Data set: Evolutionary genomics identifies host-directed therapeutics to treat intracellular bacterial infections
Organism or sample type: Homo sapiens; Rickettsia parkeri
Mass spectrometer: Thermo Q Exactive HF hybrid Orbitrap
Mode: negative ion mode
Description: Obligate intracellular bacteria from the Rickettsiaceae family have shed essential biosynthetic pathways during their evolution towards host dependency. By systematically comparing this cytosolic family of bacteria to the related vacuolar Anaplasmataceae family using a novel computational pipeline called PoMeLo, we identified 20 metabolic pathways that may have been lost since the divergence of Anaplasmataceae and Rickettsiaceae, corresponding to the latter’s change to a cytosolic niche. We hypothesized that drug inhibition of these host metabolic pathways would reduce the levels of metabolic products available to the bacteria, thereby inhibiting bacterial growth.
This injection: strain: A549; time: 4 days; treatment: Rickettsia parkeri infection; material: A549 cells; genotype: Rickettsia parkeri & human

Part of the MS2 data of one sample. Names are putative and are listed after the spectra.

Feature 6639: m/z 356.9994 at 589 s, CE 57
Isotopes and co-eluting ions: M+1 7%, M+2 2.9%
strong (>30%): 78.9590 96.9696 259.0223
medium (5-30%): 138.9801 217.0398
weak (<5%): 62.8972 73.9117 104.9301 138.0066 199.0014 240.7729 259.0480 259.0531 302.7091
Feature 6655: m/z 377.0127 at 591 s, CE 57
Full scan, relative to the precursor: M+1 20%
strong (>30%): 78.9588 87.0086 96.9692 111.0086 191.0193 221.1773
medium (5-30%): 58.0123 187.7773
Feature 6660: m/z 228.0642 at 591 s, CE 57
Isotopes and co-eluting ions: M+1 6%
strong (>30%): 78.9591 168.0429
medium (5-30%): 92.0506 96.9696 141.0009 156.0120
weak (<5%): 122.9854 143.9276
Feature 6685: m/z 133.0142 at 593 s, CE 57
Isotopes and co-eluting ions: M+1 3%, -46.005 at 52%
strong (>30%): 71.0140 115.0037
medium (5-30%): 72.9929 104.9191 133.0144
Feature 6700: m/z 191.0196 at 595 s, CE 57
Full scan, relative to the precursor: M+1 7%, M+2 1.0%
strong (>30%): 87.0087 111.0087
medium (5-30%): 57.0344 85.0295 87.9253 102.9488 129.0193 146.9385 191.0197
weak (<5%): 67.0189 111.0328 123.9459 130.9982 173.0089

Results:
6639 (356.9994): The ion is C6H15O13P2-.
Peak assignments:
m/z 259.0223 C6H12O9P-
m/z 199.0014 C4H8O7P-
m/z 138.9801 C2H4O5P-
m/z 96.9696 H2O4P-
m/z 78.9590 O3P-
6655 (377.0127): Best formula C9H15O14P as [M-H]-; not identified further.
Peak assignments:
m/z 191.0193 C6H7O7-
m/z 111.0086 C5H3O3-
m/z 96.9692 H2O4P-
m/z 87.0086 C3H3O3-
m/z 78.9588 O3P-
6660 (228.0642): The ion is C6H15NO6P-.
Peak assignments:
m/z 168.0429 C4H11NO4P-
m/z 122.9854 C2H4O4P-
m/z 96.9696 H2O4P-
m/z 92.0506 C6H6N-
m/z 78.9591 O3P-
6685 (133.0142): The ion is C4H5O5-.
Peak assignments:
m/z 133.0144 C4H5O5- (precursor)
m/z 115.0037 C4H3O4-
m/z 72.9929 C2HO3-
m/z 71.0140 C3H3O2-
6700 (191.0196): Citric acid, C6H8O7, [M-H]-, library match (level 2). SMILES O=C(O)CC(O)(CC(=O)O)C(=O)O May be an in-source fragment of 6655.
Peak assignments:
m/z 191.0197 C6H7O7- (precursor)
m/z 173.0089 C6H5O6-
m/z 129.0193 C5H5O4-
m/z 111.0087 C5H3O3-
m/z 87.0087 C3H3O3-
m/z 85.0295 C4H5O2-
m/z 57.0344 C3H5O-
